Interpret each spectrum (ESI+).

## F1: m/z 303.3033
81.070 360 C6H9+, 93.070 236 C7H9+, 95.086 318 C7H11+, 107.086 193 C8H11+ (C14H28 lost), 109.101 241 C8H13+ (C14H26 lost), 121.101 425 C9H13+ (C13H26 lost), 123.117 123 C9H15+ (C13H24 lost), 135.117 508 C10H15+ (C12H24 lost), 149.132 242 C11H17+ (C11H22 lost), 303.305 1000 C22H39+ (precursor)
Call: Ion formula C22H39+; adduct and structure open. May be an in-source fragment. Confidence 0.98. Eluted at 751 s.

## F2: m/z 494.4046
85.101 197 C6H13+, 89.060 1000, 95.086 55 C7H11+, 97.101 107 C7H13+, 123.080 47 C8H11O+, 133.086 595, 151.097 65 C6H15O4+, 177.112 112, 239.149 387 C10H23O6+, 449.382 323 C25H53O6+ (CH3NO lost)
Call: Likely formula C26H52O7 ([M+NH4]+, ion C26H56NO7+). Confidence 0.92. Eluted at 705 s.

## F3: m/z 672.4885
85.101 376 C6H13+, 87.044 107 C4H7O2+, 89.060 1000 C4H9O2+, 117.055 119 C5H9O3+, 117.091 195 C6H13O2+, 133.086 488 C6H13O3+, 177.112 177 C8H17O4+, 205.107 144 C9H17O5+, 257.248 78 C16H33O2+, 672.489 142 C33H70NO12+ (precursor)
Call: Likely formula C33H66O12 ([M+NH4]+, ion C33H70NO12+). Confidence 0.94. Eluted at 663 s.
Chance of each structure for C33H66O12 [M+NH4]+: 0.15 CCCCCCCCCCCCOCCOCCOCCOCCOCCOCCOCCOCCOCCOCCC(=O)O; 0.09 CCCCCCCCCCCCOCCOCCOCCOCCOCCOCCOCCOCCOCCOCC(=O)OC; 0.07 CCCCCCCCCCCOCCOCCOCCOCCOCCOCCOCCOCCOCCOCCC(=O)OC (in silico); 0.69 other

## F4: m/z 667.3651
97.101 94 C7H13+, 107.085 41 C8H11+, 125.096 145 C8H13O+, 135.080 31 C9H11O+, 153.091 29 C9H13O2+, 203.128 44 C10H19O4+, 225.110 120 C10H18NaO4+, 265.140 26 C13H22NaO4+, 465.246 565 C23H38NaO8+, 667.365 1000 C33H56NaO12+ (precursor)
Call: Likely formula C33H56O12 ([M+Na]+, ion C33H56NaO12+). Confidence 0.99. Eluted at 653 s.
Chance of each structure for C33H56O12 [M+Na]+: 0.20 COC(=O)CCCCCCCC(=O)OCC(COC(=O)CCCCCCCC(=O)OC)OC(=O)CCCCCCCC(=O)OC (in silico); 0.80 other

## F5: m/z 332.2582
81.070 36, 91.054 72 C7H7+, 98.096 149 C6H12N+, 114.092 75 C6H12NO+, 126.091 582 C7H12NO+, 219.174 1000 C15H23O+ (C6H11NO lost), 279.232 46 C18H31O2+ (C3H3N lost), 296.331 62, 332.259 37 C21H34NO2+ (precursor)
Call: Likely formula C21H33NO2 ([M+H]+, ion C21H34NO2+). Confidence 0.93. Eluted at 622 s.
Chance of each structure for C21H33NO2 [M+H]+: 0.41 1-[(3,5-ditert-butyl-4-hydroxyphenyl)methyl]azepan-2-one, CC(C)(C)c1cc(CN2CCCCCC2=O)cc(C(C)(C)C)c1O; 0.59 other

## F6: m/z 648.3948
97.101 565 C7H13+, 107.086 221 C8H11+, 125.096 739 C8H13O+, 135.080 184 C9H11O+, 153.091 191 C9H13O2+, 189.112 151 C9H17O4+, 203.128 401 C10H19O4+, 429.248 1000 C22H37O8+, 443.264 507 C23H39O8+, 599.343 147 C31H51O11+ (CH7NO lost)
Call: Likely formula C32H54O12 ([M+NH4]+, ion C32H58NO12+). Confidence 0.99. Eluted at 649 s.

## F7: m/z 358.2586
81.070 53 C6H9+, 84.045 420 C4H6NO+, 95.086 76 C7H11+, 102.055 301 C4H8NO2+, 109.101 48 C8H13+, 130.050 1000 C5H8NO3+, 148.060 995 C5H10NO4+, 211.206 42 C14H27O+ (C5H9NO4 lost), 317.210 37
Call: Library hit: CCCCCCCCCCCCCC(=O)NC(CCC(=O)O)C(=O)O; C19H35NO5; [M+H]+. Chain isomers are possible. Eluted at 616 s.

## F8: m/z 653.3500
97.101 62 C7H13+, 107.086 30 C8H11+, 125.096 101 C8H13O+, 135.081 27 C9H11O+, 211.094 31 C9H16NaO4+, 225.110 163 C10H18NaO4+, 227.129 32, 451.230 186 C22H36NaO8+, 465.246 156 C23H38NaO8+ (C9H16O4 lost), 653.351 1000 C32H54NaO12+ (precursor)
Call: Likely formula C32H54O12 ([M+Na]+, ion C32H54NaO12+). Confidence 0.95. Eluted at 632 s.

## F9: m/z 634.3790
97.101 413 C7H13+, 107.086 148 C8H11+, 125.096 688 C8H13O+, 153.091 166 C9H13O2+, 189.112 540 C9H17O4+, 227.128 1000 C12H19O4+, 397.222 476 C21H33O7+, 415.233 386 C21H35O8+, 429.249 577 C22H37O8+, 599.343 279 C31H51O11+ (H2O + NH3 lost)
Call: Likely formula C31H52O12 ([M+NH4]+, ion C31H56NO12+). Confidence 0.99. Eluted at 607 s.

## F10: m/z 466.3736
85.101 227 C6H13+, 89.060 1000, 97.101 49 C7H13+, 117.055 77 C5H9O3+, 133.086 532, 149.024 47, 177.112 124, 239.149 351 C10H23O6+, 271.262 59, 421.353 309 C23H49O6+ (CH3NO lost)
Call: Likely formula C24H48O7 ([M+NH4]+, ion C24H52NO7+). Confidence 0.93. Eluted at 679 s.

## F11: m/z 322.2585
85.101 390 C6H13+, 89.060 1000 C4H9O2+, 107.070 117 C4H11O3+, 117.054 369 C5H9O3+, 133.086 251 C6H13O3+ (C10H23NO2 lost), 151.096 811 C6H15O4+ (C10H21NO lost), 179.091 162 C7H15O5+ (C9H21N lost), 277.238 159 C15H33O4+ (CH3NO lost), 278.190 76, 305.233 75 C16H33O5+ (NH3 lost)
Call: Ion formula C16H36NO5+; adduct and structure open. Confidence 0.99. Eluted at 637 s.

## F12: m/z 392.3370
85.101 68 C6H13+, 87.044 89 C4H7O2+, 89.060 155, 97.065 64 C6H9O+, 103.075 73 C5H11O2+, 117.055 1000 C5H9O3+, 149.023 271, 150.027 174, 151.097 87 C6H15O4+, 179.092 179 C7H15O5+
Call: Likely formula C21H42O5 ([M+NH4]+, ion C21H46NO5+). Confidence 0.83. Eluted at 695 s.
Chance of each structure for C21H42O5 [M+NH4]+: 0.17 CCCCCCCCCCCCCCOCCOCCOCC(=O)OC (in silico); 0.83 other

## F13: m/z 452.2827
81.070 31 C6H9+, 140.038 1000 C3H10NO3S+, 227.200 33, 313.253 112 C22H33O+ (C3H9NO3S lost), 411.093 146, 452.286 69 C25H42NO4S+ (precursor)
Call: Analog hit: a known compound | CC(CCC(=O)N(C)CCS(=O)(=O)O)C1CCC2C3CCC4CC(O)CCC4(C)C3CCC12C | [M+H-H2O]+ | delta -28.0313 | -C2H4. That gives C25H42NO4S+. The link is tentative. Eluted at 636 s.

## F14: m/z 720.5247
87.044 628 C4H7O2+, 89.060 416, 121.065 220 C8H9O+, 131.070 362 C6H11O3+, 133.086 316, 147.080 245 C10H11O+, 149.096 175 C10H13O+, 175.097 154 C8H15O4+, 233.190 466 C16H25O+, 277.216 1000 C18H29O2+
Call: Likely formula C38H70O11 ([M+NH4]+, ion C38H74NO11+). Confidence 0.93. Eluted at 658 s.

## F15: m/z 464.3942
85.101 234 C6H13+, 89.060 1000, 97.101 46 C7H13+, 99.117 42 C7H15+, 107.070 80 C4H11O3+, 133.086 424, 151.096 53 C6H15O4+, 177.112 85, 195.123 380 C8H19O5+, 419.372 404 C24H51O5+ (CH3NO lost)
Call: Ion formula C25H54NO6+; adduct and structure open. Confidence 0.91. Eluted at 722 s.
Chance of each structure: 0.06 OCCOCCOCCOCCOCCOC1CCCCCCCCCCCCCC1 as [M+NH4]+ (in silico); 0.04 CCCCCCCCCCCCCOCCOCCOCCOCCOCCOCCN as [M+H]+; 0.03 CCCCCCCCCCCCCC1COCCOCCOCCOCCOCCO1 as [M+NH4]+ (in silico); 0.87 other

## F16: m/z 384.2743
93.070 150 C7H9+, 95.085 114 C7H11+, 109.101 163 C8H13+, 117.055 1000 C5H9O3+, 121.065 503 C8H9O+, 149.096 140 C10H13O+, 165.091 359 C10H13O2+, 177.091 141 C11H13O2+, 227.127 545 C12H19O4+ (C9H19NO lost), 255.123 772 C13H19O5+ (C8H19N lost)
Call: Likely formula C21H34O5 ([M+NH4]+, ion C21H38NO5+). Confidence 0.94. Eluted at 649 s.

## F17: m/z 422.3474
85.101 402 C6H13+, 89.060 1000, 107.070 101 C4H11O3+, 117.055 96 C5H9O3+, 133.086 500, 151.097 92 C6H15O4+, 177.112 118, 195.123 592 C8H19O5+, 223.118 63 C9H19O6+ (C13H29N lost), 377.326 422 C21H45O5+ (CH3NO lost)
Call: Likely formula C22H44O6 ([M+NH4]+, ion C22H48NO6+). Class: Carboxylic acids and derivatives. Confidence 0.92. Eluted at 680 s.
Chance of each structure for C22H44O6 [M+NH4]+: 0.12 CCCCCCCCCCCCCOCCOCCOCCOCCOC=O (in silico); 0.88 other

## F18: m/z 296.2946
81.070 361 C6H9+, 95.086 359 C7H11+, 109.101 474 C8H13+ (C11H25NO lost), 127.112 966 C8H15O+ (C11H23N lost), 135.117 359 C10H15+ (C9H23NO lost), 153.128 153 C10H17O+ (C9H21N lost), 169.122 458, 261.222 164, 279.232 828, 296.295 1000 C19H38NO+ (precursor)
Call: Ion formula C19H38NO+; adduct and structure open. This ion alone may not settle the call. Confidence 0.93. Eluted at 615 s.

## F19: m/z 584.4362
85.101 270 C6H13+, 89.060 1000 C4H9O2+, 117.091 90 C6H13O2+, 133.086 485 C6H13O3+, 177.112 172 C8H17O4+, 205.107 101 C9H17O5+, 257.248 75 C16H33O2+, 371.227 75 C16H35O9+, 539.415 74, 584.438 175 C29H62NO10+ (precursor)
Call: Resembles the [M+NH4]+ spectrum of Polidocanol (CCCCCCCCCCCCOCCOCCOCCOCCOCCOCCOCCOCCOCCO, m/z 600.4681); the precursor differs by -CH4. That gives C29H58O10 ([M+NH4]+). Treat the relationship as a lead only. Eluted at 664 s.

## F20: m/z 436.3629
85.101 229 C6H13+, 89.060 1000, 97.101 58 C7H13+, 107.070 82 C4H11O3+, 133.086 418, 151.097 66 C6H15O4+, 177.112 110, 195.123 494 C8H19O5+, 285.278 35, 391.342 424 C22H47O5+ (CH3NO lost)
Call: Likely formula C23H46O6 ([M+NH4]+, ion C23H50NO6+). Confidence 0.80. Eluted at 691 s.
Chance of each structure for C23H46O6 [M+NH4]+: 0.14 CCCCCCCCCCCCCCOCCOCCOCCOCCOC=O (in silico); 0.86 other

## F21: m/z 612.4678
85.101 214 C6H13+, 89.060 1000 C4H9O2+, 117.055 183 C5H9O3+, 123.081 78 C8H11O+, 133.086 373 C6H13O3+, 177.112 130 C8H17O4+, 205.107 67 C9H17O5+, 285.280 69, 371.230 66, 612.466 144 C31H66NO10+ (precursor)
Call: Likely formula C31H62O10 ([M+NH4]+, ion C31H66NO10+). Confidence 0.93. Eluted at 689 s.
Chance of each structure for C31H62O10 [M+NH4]+: 0.10 CCCCCCCCCCCCCOCCOCCOCCOCCOCCOCCOCCOCCC(=O)OC; 0.05 CCCCCCCCCCCCCCCOCCOCCOCCOCCOCCOCCOCCOCC(=O)O; 0.85 other

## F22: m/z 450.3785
85.101 194 C6H13+, 89.060 1000, 97.065 73 C6H9O+, 97.101 63 C7H13+, 107.070 84 C4H11O3+, 133.086 461, 151.097 94 C6H15O4+, 177.112 111, 195.123 561 C8H19O5+, 405.357 365 C23H49O5+ (CH3NO lost)
Call: Likely formula C24H48O6 ([M+NH4]+, ion C24H52NO6+). Confidence 0.93. Eluted at 706 s.

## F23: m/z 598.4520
85.101 293 C6H13+, 89.060 1000 C4H9O2+, 95.086 87 C7H11+, 97.101 110 C7H13+, 117.055 133 C5H9O3+, 133.086 470 C6H13O3+, 177.112 110 C8H17O4+, 205.107 128 C9H17O5+, 371.230 87, 598.452 234 C30H64NO10+ (precursor)
Call: Likely formula C30H60O10 ([M+NH4]+, ion C30H64NO10+). Confidence 0.92. Eluted at 676 s.
Chance of each structure for C30H60O10 [M+NH4]+: 0.22 CCCCCCCCCCCCCC(=O)OCCOCCOCCOCCOCCOCCOCCOCCO; 0.78 other

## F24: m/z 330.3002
88.076 75 C4H10NO+, 102.091 37 C5H12NO+, 109.101 45 C8H13+, 137.096 33 C9H13O+ (C10H27NO2 lost), 141.128 60 C9H17O+ (C10H23NO2 lost), 155.107 86 C9H15O2+ (C10H25NO lost), 258.279 116 C16H36NO+ (C3H4O2 lost), 284.295 213 C18H38NO+ (CH2O2 lost), 289.141 52, 330.300 1000 C19H40NO3+ (precursor)
Call: Likely formula C19H39NO3 ([M+H]+, ion C19H40NO3+). Confidence 0.83. Eluted at 600 s.
Chance of each structure for C19H39NO3 [M+H]+: 0.12 CCCCCCCCCCCCCCN(CCO)C(C)C(=O)O (in silico); 0.04 CCCCCCCCCCCCCCCNC(C(=O)O)C(C)O; 0.84 other

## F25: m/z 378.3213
85.101 1000 C6H13+, 87.044 553 C4H7O2+, 89.060 818, 99.117 114 C7H15+, 117.091 258 C6H13O2+, 133.086 228, 141.163 114 C10H21+, 151.097 760 C6H15O4+, 179.091 200 C7H15O5+ (C13H29N lost), 333.301 198 C19H41O4+ (CH3NO lost)
Call: Likely formula C20H40O5 ([M+NH4]+, ion C20H44NO5+). Confidence 0.91. Eluted at 681 s.

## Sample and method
Source given for the study: environmental samples
Mass spectrometer: Q Exactive
This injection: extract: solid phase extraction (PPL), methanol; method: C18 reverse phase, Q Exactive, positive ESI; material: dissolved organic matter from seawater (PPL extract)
Title: Lab ETNP 2017 and 2018
